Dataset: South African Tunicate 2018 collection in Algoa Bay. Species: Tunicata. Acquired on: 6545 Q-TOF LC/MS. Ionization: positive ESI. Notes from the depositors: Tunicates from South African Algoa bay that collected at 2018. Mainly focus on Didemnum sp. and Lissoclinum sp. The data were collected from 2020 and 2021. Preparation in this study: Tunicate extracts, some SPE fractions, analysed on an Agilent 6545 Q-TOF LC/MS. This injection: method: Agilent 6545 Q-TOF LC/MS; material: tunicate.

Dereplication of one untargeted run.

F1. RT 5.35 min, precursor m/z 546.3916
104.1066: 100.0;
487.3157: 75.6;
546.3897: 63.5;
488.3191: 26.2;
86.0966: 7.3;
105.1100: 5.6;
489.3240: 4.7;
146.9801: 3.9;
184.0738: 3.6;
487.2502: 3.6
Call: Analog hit: LPC O-18:0 | [M+Na]+ | delta +14.0157 | +CH2. (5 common, 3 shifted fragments) Likely C27H58NO6P, observed as [M+Na]+. Most simply one more CH2 (methylated form or homolog), position undetermined.
Peak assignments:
  m/z 86.0966 C5H12N+
  m/z 104.1066 C5H14NO+
  m/z 487.3157 C24H49NaO6P+ (loss of C3H9N)
  m/z 546.3897 C27H58NNaO6P+ (precursor)

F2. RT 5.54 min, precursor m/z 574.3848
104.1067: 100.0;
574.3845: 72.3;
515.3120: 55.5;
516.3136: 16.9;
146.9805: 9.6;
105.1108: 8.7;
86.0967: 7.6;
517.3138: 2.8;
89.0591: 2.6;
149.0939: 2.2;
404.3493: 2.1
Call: C28H58NNaO7P+; most likely C28H58NO7P as [M+Na]+. No structure assigned.
Peak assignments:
  m/z 86.0967 C5H12N+
  m/z 104.1067 C5H14NO+
  m/z 146.9805 C2H5NaO4P+
  m/z 515.3120 C25H49NaO7P+ (loss of C3H9N)
  m/z 574.3845 C28H58NNaO7P+ (precursor)

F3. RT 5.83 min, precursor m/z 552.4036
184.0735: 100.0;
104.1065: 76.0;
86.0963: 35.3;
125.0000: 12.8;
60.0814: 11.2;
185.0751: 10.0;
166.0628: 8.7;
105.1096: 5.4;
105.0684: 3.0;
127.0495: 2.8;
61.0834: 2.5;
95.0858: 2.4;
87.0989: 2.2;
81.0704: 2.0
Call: Fragments are those of a lysophosphatidylcholine. Mass fits LPC 20:0, C28H58NO7P, as [M+H]+.
Peak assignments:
  m/z 60.0814 C3H10N+
  m/z 86.0963 C5H12N+
  m/z 104.1065 C5H14NO+
  m/z 125.0000 C2H6O4P+
  m/z 166.0628 C5H13NO3P+
  m/z 184.0735 C5H15NO4P+

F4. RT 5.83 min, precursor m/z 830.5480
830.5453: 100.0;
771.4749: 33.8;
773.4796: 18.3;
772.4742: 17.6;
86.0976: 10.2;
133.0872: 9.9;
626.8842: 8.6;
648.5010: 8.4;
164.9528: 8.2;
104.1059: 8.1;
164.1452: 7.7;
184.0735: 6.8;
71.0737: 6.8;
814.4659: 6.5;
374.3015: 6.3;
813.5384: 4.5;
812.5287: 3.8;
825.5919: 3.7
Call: No annotation.

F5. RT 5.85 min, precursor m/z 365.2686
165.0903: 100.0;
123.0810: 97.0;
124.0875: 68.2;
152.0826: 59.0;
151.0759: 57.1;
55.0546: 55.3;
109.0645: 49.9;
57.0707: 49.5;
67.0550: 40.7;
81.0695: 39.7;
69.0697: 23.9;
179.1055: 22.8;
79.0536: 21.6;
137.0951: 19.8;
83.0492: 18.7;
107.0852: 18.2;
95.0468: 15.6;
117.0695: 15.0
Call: Ion formula C22H37O4+; adduct and structure open.
Peak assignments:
  m/z 55.0546 C4H7+
  m/z 57.0707 C4H9+
  m/z 67.0550 C5H7+
  m/z 69.0697 C5H9+
  m/z 79.0536 C6H7+
  m/z 81.0695 C6H9+
  m/z 83.0492 C5H7O+
  m/z 107.0852 C8H11+
  m/z 109.0645 C7H9O+
  m/z 117.0695 C9H9+
  m/z 123.0810 C8H11O+
  m/z 137.0951 C9H13O+
  m/z 151.0759 C9H11O2+
  m/z 152.0826 C9H12O2+•
  m/z 165.0903 C10H13O2+
  m/z 179.1055 C11H15O2+ (loss of C11H22O2)

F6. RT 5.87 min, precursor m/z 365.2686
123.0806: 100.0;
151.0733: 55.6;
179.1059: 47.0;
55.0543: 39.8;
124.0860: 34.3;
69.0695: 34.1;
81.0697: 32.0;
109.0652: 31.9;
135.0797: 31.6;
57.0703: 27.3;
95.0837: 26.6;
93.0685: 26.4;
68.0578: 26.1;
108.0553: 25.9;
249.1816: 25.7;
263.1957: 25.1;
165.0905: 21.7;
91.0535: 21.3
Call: Ion formula C22H37O4+; adduct and structure open.
Possible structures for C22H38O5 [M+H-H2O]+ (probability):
  misoprostol, CCCCC(C)(O)CC=CC1C(O)CC(=O)C1CCCCCCC(=O)OC (0.25)
  none of these (0.75)
Peak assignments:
  m/z 55.0543 C4H7+
  m/z 57.0703 C4H9+
  m/z 69.0695 C5H9+
  m/z 81.0697 C6H9+
  m/z 91.0535 C7H7+
  m/z 109.0652 C7H9O+
  m/z 123.0806 C8H11O+
  m/z 135.0797 C9H11O+
  m/z 165.0905 C10H13O2+
  m/z 179.1059 C11H15O2+ (loss of C11H22O2)

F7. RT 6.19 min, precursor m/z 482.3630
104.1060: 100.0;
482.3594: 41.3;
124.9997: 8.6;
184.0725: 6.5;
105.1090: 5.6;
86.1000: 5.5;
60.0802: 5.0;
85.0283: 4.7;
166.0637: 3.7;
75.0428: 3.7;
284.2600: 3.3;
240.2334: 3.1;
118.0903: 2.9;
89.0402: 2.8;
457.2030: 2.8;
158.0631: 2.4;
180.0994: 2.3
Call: Tentative: LPC O-16:0 (C24H52NO6P, [M+H]+). The spectrum gives chain length, not branching or attachment site.
Peak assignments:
  m/z 60.0802 C3H10N+
  m/z 104.1060 C5H14NO+
  m/z 124.9997 C2H6O4P+
  m/z 184.0725 C5H15NO4P+
  m/z 482.3594 C24H53NO6P+ (precursor)

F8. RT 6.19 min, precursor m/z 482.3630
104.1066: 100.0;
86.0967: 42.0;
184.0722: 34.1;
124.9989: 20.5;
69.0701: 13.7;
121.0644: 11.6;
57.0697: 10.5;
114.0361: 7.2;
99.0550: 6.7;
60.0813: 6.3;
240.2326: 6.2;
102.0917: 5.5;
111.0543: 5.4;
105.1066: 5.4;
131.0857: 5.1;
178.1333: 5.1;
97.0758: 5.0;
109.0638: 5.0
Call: Tentative: LPC O-16:0 (C24H52NO6P, [M+H]+).
Peak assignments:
  m/z 57.0697 C4H9+
  m/z 60.0813 C3H10N+
  m/z 86.0967 C5H12N+
  m/z 104.1066 C5H14NO+
  m/z 124.9989 C2H6O4P+
  m/z 184.0722 C5H15NO4P+

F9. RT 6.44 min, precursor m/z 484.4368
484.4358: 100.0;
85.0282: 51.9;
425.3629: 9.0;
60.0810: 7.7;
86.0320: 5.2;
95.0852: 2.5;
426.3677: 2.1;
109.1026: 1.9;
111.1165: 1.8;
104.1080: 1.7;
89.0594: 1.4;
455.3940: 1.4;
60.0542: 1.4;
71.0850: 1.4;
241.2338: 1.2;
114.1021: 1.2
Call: acylcarnitine; CAR 22:0; C29H57NO4; [M+H]+.
Peak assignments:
  m/z 60.0810 C3H10N+
  m/z 85.0282 C4H5O2+
  m/z 95.0852 C7H11+
  m/z 425.3629 C26H49O4+ (loss of C3H9N)
  m/z 484.4358 C29H58NO4+ (precursor)

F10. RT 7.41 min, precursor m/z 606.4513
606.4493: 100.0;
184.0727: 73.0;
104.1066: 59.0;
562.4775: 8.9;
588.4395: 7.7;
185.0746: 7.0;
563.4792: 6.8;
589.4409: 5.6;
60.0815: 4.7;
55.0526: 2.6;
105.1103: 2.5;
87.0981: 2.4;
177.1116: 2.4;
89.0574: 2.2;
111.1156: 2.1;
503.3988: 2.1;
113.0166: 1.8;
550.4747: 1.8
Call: [M+H]+ of LPC 24:1, C32H64NO7P (rule-based lipid annotation). Double-bond position and branching are not determined.
Peak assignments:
  m/z 60.0815 C3H10N+
  m/z 104.1066 C5H14NO+
  m/z 184.0727 C5H15NO4P+
  m/z 588.4395 C32H63NO6P+ (loss of H2O)
  m/z 606.4493 C32H65NO7P+ (precursor)

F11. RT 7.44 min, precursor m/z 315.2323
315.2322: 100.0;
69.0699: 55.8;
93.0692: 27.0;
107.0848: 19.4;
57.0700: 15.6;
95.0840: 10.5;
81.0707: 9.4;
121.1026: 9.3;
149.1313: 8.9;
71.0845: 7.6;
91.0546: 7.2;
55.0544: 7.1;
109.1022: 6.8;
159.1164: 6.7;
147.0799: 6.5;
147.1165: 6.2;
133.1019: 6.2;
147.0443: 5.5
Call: Ion formula C21H31O2+; adduct and structure open.
Peak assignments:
  m/z 55.0544 C4H7+
  m/z 57.0700 C4H9+
  m/z 69.0699 C5H9+
  m/z 71.0845 C5H11+
  m/z 81.0707 C6H9+
  m/z 91.0546 C7H7+
  m/z 93.0692 C7H9+
  m/z 107.0848 C8H11+
  m/z 133.1019 C10H13+ (loss of C11H18O2)
  m/z 147.0443 C9H7O2+ (loss of C12H24)
  m/z 147.0799 C10H11O+ (loss of C11H20O)
  m/z 147.1165 C11H15+ (loss of C10H16O2)
  m/z 149.1313 C11H17+ (loss of C10H14O2)
  m/z 159.1164 C12H15+ (loss of C9H16O2)
  m/z 315.2322 C21H31O2+ (precursor)

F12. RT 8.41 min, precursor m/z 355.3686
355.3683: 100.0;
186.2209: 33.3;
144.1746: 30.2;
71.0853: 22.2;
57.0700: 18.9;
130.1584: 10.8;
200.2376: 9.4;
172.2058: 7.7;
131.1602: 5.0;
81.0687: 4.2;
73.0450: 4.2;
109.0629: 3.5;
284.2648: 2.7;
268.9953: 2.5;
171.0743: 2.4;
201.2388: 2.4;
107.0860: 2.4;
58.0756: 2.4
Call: C22H47N2O+; most likely C22H46N2O as [M+H]+. No structure assigned.
Peak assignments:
  m/z 57.0700 C4H9+
  m/z 71.0853 C5H11+
  m/z 107.0860 C8H11+
  m/z 130.1584 C8H20N+
  m/z 144.1746 C9H22N+
  m/z 172.2058 C11H26N+ (loss of C11H21NO)
  m/z 186.2209 C12H28N+ (loss of C10H19NO)
  m/z 200.2376 C13H30N+ (loss of C9H17NO)
  m/z 355.3683 C22H47N2O+ (precursor)

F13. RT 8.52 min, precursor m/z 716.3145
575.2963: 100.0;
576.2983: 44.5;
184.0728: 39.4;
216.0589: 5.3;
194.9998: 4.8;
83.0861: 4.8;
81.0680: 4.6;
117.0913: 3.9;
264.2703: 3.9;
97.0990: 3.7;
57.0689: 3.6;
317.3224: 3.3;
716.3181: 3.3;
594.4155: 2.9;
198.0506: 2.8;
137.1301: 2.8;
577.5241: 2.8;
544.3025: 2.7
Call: Not annotated.

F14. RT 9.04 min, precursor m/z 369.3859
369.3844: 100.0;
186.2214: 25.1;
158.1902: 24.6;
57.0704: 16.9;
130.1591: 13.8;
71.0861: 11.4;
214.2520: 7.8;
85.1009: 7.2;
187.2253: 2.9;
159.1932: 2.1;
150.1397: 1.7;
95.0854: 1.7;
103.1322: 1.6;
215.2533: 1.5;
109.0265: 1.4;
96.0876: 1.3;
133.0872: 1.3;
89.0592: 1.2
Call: C23H49N2O+; most likely C23H48N2O as [M+H]+. No structure assigned.
Possible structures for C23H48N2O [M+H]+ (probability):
  1-decyl-3-dodecylurea, CCCCCCCCCCCCNC(=O)NCCCCCCCCCC (0.26)
  1-octyl-3-tetradecylurea, CCCCCCCCCCCCCCNC(=O)NCCCCCCCC (0.09)
  none of these (0.65)
Peak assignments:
  m/z 57.0704 C4H9+
  m/z 71.0861 C5H11+
  m/z 85.1009 C6H13+
  m/z 95.0854 C7H11+
  m/z 130.1591 C8H20N+
  m/z 158.1902 C10H24N+
  m/z 186.2214 C12H28N+ (loss of C11H21NO)
  m/z 214.2520 C14H32N+ (loss of C9H17NO)
  m/z 369.3844 C23H49N2O+ (precursor)

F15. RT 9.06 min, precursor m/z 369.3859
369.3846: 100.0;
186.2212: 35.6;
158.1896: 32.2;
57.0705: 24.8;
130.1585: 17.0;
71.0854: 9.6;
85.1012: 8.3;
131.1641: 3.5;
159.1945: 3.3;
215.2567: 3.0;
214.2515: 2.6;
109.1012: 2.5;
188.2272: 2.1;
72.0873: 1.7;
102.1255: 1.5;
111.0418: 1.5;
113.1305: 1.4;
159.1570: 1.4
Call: C23H49N2O+; most likely C23H48N2O as [M+H]+. No structure assigned. Class: Organic carbonic acids and derivatives.
Possible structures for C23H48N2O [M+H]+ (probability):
  1-decyl-3-dodecylurea, CCCCCCCCCCCCNC(=O)NCCCCCCCCCC (0.26)
  1-octyl-3-tetradecylurea, CCCCCCCCCCCCCCNC(=O)NCCCCCCCC (0.09)
  none of these (0.65)
Peak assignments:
  m/z 57.0705 C4H9+
  m/z 71.0854 C5H11+
  m/z 85.1012 C6H13+
  m/z 109.1012 C8H13+
  m/z 130.1585 C8H20N+
  m/z 158.1896 C10H24N+
  m/z 186.2212 C12H28N+ (loss of C11H21NO)
  m/z 214.2515 C14H32N+ (loss of C9H17NO)
  m/z 369.3846 C23H49N2O+ (precursor)

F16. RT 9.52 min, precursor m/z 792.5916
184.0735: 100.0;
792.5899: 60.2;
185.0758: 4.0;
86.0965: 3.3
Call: [M+H]+ of PC O-38:6, C46H82NO7P (rule-based lipid annotation). Sum composition; the individual chains are not resolved.
Peak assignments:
  m/z 184.0735 C5H15NO4P+
  m/z 792.5899 C46H83NO7P+ (precursor)

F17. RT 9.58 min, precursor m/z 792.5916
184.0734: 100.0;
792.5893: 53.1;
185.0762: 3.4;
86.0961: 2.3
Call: [M+H]+ of PC O-38:6, C46H82NO7P (rule-based lipid annotation). Only the total of carbons and double bonds is known.
Peak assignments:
  m/z 184.0734 C5H15NO4P+
  m/z 792.5893 C46H83NO7P+ (precursor)

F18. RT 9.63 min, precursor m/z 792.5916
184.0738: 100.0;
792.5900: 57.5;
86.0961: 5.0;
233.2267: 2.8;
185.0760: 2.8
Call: ether phosphatidylcholine; PC O-38:6; C46H82NO7P; [M+H]+. Only the total of carbons and double bonds is known.
Peak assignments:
  m/z 86.0961 C5H12N+
  m/z 184.0738 C5H15NO4P+
  m/z 792.5900 C46H83NO7P+ (precursor)

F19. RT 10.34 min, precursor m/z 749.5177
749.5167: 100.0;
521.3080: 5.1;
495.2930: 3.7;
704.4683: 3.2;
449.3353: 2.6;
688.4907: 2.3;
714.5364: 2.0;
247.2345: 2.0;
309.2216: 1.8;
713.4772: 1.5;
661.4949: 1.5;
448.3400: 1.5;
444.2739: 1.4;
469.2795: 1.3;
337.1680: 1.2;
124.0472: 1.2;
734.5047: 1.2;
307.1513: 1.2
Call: No confident match or formula.

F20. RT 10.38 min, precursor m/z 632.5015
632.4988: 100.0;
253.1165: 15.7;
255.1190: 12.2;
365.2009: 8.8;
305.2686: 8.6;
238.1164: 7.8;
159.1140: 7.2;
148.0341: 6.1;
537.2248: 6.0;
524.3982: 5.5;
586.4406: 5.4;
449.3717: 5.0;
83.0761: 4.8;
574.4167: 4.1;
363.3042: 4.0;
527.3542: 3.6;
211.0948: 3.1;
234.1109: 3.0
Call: No confident match or formula.

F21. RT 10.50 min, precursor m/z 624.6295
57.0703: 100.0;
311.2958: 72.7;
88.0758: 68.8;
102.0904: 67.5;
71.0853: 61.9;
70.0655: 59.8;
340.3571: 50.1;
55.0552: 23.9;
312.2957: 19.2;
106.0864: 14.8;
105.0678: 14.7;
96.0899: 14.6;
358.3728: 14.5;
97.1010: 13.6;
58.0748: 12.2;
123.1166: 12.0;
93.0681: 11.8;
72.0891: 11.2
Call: Ion formula C40H82NO3+; adduct and structure open. Class: Fatty Acyls.
Possible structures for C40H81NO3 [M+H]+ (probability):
  2-[2-hydroxyethyl(octadecyl)amino]ethyl octadecanoate, CCCCCCCCCCCCCCCCCCN(CCO)CCOC(=O)CCCCCCCCCCCCCCCCC (0.48)
  none of these (0.52)
Peak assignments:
  m/z 57.0703 C4H9+
  m/z 70.0655 C4H8N+
  m/z 71.0853 C5H11+
  m/z 88.0758 C4H10NO+
  m/z 97.1010 C7H13+
  m/z 102.0904 C5H12NO+
  m/z 106.0864 C4H12NO2+
  m/z 123.1166 C9H15+
  m/z 340.3571 C22H46NO+

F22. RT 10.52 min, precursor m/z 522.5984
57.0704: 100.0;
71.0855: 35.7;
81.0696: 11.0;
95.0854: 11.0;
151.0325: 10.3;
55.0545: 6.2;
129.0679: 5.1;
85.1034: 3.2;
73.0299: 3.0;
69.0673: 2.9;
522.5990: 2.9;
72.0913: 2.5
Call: Ion formula C36H76N+; adduct and structure open. Class: Organonitrogen compounds.
Peak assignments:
  m/z 55.0545 C4H7+
  m/z 57.0704 C4H9+
  m/z 71.0855 C5H11+
  m/z 522.5990 C36H76N+ (precursor)

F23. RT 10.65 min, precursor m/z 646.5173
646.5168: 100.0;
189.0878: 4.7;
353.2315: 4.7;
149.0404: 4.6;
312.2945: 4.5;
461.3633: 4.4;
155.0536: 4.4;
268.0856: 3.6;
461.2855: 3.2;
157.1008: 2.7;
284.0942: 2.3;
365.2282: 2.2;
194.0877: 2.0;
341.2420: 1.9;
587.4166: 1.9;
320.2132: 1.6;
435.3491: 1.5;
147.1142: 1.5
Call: Not annotated.

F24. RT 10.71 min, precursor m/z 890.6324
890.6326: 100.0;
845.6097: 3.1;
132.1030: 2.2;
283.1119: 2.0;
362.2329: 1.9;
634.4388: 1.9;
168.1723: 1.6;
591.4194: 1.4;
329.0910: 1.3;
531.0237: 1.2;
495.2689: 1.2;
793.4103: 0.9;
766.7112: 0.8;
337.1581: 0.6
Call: Unassigned.

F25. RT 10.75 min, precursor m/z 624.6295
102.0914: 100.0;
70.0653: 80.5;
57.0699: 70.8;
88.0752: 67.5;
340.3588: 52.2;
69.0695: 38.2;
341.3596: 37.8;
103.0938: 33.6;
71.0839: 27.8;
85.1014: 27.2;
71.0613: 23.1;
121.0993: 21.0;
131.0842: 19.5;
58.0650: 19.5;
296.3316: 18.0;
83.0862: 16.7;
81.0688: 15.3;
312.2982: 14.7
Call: Ion formula C40H82NO3+; adduct and structure open.
Possible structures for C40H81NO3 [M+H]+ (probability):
  2-[2-hydroxyethyl(octadecyl)amino]ethyl octadecanoate, CCCCCCCCCCCCCCCCCCN(CCO)CCOC(=O)CCCCCCCCCCCCCCCCC (0.48)
  none of these (0.52)
Peak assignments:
  m/z 57.0699 C4H9+
  m/z 58.0650 C3H8N+
  m/z 69.0695 C5H9+
  m/z 70.0653 C4H8N+
  m/z 81.0688 C6H9+
  m/z 83.0862 C6H11+
  m/z 85.1014 C6H13+
  m/z 88.0752 C4H10NO+
  m/z 102.0914 C5H12NO+
  m/z 296.3316 C20H42N+

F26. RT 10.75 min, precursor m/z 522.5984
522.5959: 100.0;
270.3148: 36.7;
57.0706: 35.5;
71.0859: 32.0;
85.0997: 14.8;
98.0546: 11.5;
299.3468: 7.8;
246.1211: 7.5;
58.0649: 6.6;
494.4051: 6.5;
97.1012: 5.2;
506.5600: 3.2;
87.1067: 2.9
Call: Ion formula C36H76N+; adduct and structure open.
Peak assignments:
  m/z 57.0706 C4H9+
  m/z 58.0649 C3H8N+
  m/z 71.0859 C5H11+
  m/z 97.1012 C7H13+
  m/z 270.3148 C18H40N+
  m/z 522.5959 C36H76N+ (precursor)

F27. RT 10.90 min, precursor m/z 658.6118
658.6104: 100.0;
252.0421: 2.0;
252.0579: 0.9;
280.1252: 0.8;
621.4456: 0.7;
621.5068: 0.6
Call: Not annotated.

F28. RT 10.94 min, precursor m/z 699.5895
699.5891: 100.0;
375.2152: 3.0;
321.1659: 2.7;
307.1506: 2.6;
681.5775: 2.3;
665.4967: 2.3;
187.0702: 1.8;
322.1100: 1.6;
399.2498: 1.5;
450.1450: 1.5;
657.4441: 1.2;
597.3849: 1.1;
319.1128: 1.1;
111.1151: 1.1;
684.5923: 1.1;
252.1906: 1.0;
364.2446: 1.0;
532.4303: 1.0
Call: No confident match or formula.

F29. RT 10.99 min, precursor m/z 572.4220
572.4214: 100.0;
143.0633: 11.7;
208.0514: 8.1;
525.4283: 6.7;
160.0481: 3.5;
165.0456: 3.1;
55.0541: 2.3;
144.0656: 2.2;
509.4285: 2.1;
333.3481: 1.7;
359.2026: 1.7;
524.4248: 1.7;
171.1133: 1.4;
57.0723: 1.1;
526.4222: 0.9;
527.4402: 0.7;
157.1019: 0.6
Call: Unknown.
